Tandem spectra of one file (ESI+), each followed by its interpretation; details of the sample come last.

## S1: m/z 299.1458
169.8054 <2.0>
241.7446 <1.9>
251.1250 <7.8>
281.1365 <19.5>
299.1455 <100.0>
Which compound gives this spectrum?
Ion formula C13H24NaO6+; adduct and structure open. Confidence 0.95. Eluted at 1.9 min.
Assigned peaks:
m/z 299.1455 C13H24NaO6+ (precursor)
m/z 281.1365 C13H22NaO5+ (H2O lost)
m/z 251.1250 C12H20NaO4+ (CH4O2 lost)

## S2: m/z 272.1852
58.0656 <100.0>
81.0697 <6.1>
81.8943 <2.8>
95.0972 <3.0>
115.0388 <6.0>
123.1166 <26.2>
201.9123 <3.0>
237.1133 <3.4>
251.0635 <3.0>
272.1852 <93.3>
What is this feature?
C14H26NO4+; most likely C14H25NO4 as [M+H]+. No structure assigned. Class: Fatty Acyls. Confidence 0.96. Eluted at 2.2 min.
Assigned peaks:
m/z 272.1852 C14H26NO4+ (precursor)
m/z 123.1166 C9H15+
m/z 115.0388 C5H7O3+
m/z 81.0697 C6H9+
m/z 58.0656 C3H8N+
Possible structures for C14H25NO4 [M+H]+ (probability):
COC(=O)CCC(=O)OC1CC(C)(C)NC(C)(C)C1, p=25%
CC1(C)CC(OC(=O)CCCC(=O)O)CC(C)(C)N1, p=23%
CC(CC(=O)OC1CC(C)(C)NC(C)(C)C1)C(=O)O, p=4%
not listed, p=48%

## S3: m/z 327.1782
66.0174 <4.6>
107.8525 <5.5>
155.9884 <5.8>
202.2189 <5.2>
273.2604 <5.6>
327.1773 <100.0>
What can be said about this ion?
Not annotated. Eluted at 2.5 min.

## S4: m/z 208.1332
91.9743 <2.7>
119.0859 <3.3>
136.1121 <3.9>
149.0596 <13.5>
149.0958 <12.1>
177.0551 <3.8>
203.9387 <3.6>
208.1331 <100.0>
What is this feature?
Ion formula C12H18NO2+; adduct and structure open. Confidence 0.97. Eluted at 1.9 min.
Assigned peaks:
m/z 208.1331 C12H18NO2+ (precursor)
m/z 149.0958 C10H13O+ (C2H5NO lost)
m/z 149.0596 C9H9O2+ (C3H9N lost)
m/z 136.1121 C9H14N+ (C3H4O2 lost)
m/z 119.0859 C9H11+ (C3H7NO2 lost)

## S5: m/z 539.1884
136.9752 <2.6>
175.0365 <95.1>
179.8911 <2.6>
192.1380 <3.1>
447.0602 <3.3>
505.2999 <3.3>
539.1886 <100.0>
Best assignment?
No confident match or formula. Eluted at 2.7 min.

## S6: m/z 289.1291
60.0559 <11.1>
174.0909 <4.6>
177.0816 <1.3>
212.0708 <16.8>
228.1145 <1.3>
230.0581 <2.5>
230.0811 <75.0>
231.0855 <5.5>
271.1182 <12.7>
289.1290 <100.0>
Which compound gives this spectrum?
Tentative composition C14H17N4O3+. Confidence 0.63. Eluted at 0.6 min.
Assigned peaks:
m/z 289.1290 C14H17N4O3+ (precursor)
m/z 271.1182 C14H15N4O2+ (H2O lost)
m/z 230.0811 C13H12NO3+ (CH5N3 lost)
m/z 212.0708 C13H10NO2+ (CH7N3O lost)
m/z 174.0909 C11H12NO+

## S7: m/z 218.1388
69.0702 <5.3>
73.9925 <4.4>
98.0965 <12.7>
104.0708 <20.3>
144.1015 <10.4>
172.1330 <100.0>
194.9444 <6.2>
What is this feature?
Ion formula C10H20NO4+; adduct and structure open. Class: Carboxylic acids and derivatives. Confidence 1.00. Eluted at 0.8 min.
Assigned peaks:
m/z 172.1330 C9H18NO2+ (CH2O2 lost)
m/z 144.1015 C7H14NO2+ (C3H6O2 lost)
m/z 104.0708 C4H10NO2+
m/z 98.0965 C6H12N+
m/z 69.0702 C5H9+

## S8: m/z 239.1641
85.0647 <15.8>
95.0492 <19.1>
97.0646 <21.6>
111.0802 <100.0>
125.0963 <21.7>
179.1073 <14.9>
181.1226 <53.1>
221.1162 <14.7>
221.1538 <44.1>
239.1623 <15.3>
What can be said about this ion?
Ion formula C14H23O3+; adduct and structure open. Confidence 0.99. Eluted at 2.6 min.
Assigned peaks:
m/z 239.1623 C14H23O3+ (precursor)
m/z 221.1538 C14H21O2+ (H2O lost)
m/z 181.1226 C11H17O2+ (C3H6O lost)
m/z 179.1073 C11H15O2+ (C3H8O lost)
m/z 125.0963 C8H13O+
m/z 111.0802 C7H11O+
m/z 97.0646 C6H9O+
m/z 95.0492 C6H7O+
m/z 85.0647 C5H9O+

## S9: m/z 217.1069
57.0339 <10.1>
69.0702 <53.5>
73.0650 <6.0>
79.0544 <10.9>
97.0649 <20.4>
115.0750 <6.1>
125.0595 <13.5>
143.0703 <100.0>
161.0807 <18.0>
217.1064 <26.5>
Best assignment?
Tentative composition C10H17O5+. Confidence 0.59. Eluted at 2.1 min.
Assigned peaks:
m/z 217.1064 C10H17O5+ (precursor)
m/z 161.0807 C7H13O4+ (C3H4O lost)
m/z 143.0703 C7H11O3+ (C3H6O2 lost)
m/z 125.0595 C7H9O2+ (C3H8O3 lost)
m/z 115.0750 C6H11O2+
m/z 97.0649 C6H9O+
m/z 79.0544 C6H7+
m/z 73.0650 C4H9O+
m/z 69.0702 C5H9+
m/z 57.0339 C3H5O+

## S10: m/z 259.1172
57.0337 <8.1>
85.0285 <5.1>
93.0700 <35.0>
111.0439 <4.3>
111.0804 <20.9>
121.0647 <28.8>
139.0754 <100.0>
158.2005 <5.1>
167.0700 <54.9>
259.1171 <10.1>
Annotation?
C12H19O6+; most likely C12H18O6 as [M+H]+. No structure assigned. Confidence 0.70. Eluted at 2.0 min.
Assigned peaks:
m/z 259.1171 C12H19O6+ (precursor)
m/z 167.0700 C9H11O3+ (C3H8O3 lost)
m/z 139.0754 C8H11O2+
m/z 121.0647 C8H9O+
m/z 111.0804 C7H11O+
m/z 111.0439 C6H7O2+
m/z 93.0700 C7H9+
m/z 85.0285 C4H5O2+
m/z 57.0337 C3H5O+

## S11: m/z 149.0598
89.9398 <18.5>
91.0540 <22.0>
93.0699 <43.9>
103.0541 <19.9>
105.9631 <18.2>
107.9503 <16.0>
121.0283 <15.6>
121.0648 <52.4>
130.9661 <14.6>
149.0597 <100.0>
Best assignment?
Ion formula C9H9O2+; adduct and structure open. Confidence 1.00. Eluted at 0.7 min.
Assigned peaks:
m/z 149.0597 C9H9O2+ (precursor)
m/z 121.0648 C8H9O+ (CO lost)
m/z 121.0283 C7H5O2+ (C2H4 lost)
m/z 103.0541 C8H7+ (CH2O2 lost)
m/z 93.0699 C7H9+ (C2O2 lost)
m/z 91.0540 C7H7+ (C2H2O2 lost)

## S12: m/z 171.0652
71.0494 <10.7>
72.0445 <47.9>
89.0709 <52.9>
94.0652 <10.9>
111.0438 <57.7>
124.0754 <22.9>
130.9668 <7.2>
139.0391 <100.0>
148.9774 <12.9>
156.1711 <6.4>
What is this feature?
C8H11O4+; most likely C8H10O4 as [M+H]+. No structure assigned. Confidence 0.95. Eluted at 0.6 min.
Assigned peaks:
m/z 139.0391 C7H7O3+ (CH4O lost)
m/z 111.0438 C6H7O2+ (C2H4O2 lost)
m/z 71.0494 C4H7O+

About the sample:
Organism or sample type: Homo sapiens
Acquired on: Q Exactive
Study design: Human stool metabolomics from healthy adults sampled at baseline and during sleep restriction or sleep loss. Samples were collected at two visits, with repeated injections of each sample. Blanks, wash runs and a standard mix serve as controls.
Sample metadata: method: C18 reverse phase, positive mode, Q Exactive; material: stool; treatment: sleep restriction/sleep loss; time: visit 2; extract: ethanol-water (9:1)
Dataset: ONR Primary - Stool
Tags: metabolomics, GNPS, Humans, Sleep
MassIVE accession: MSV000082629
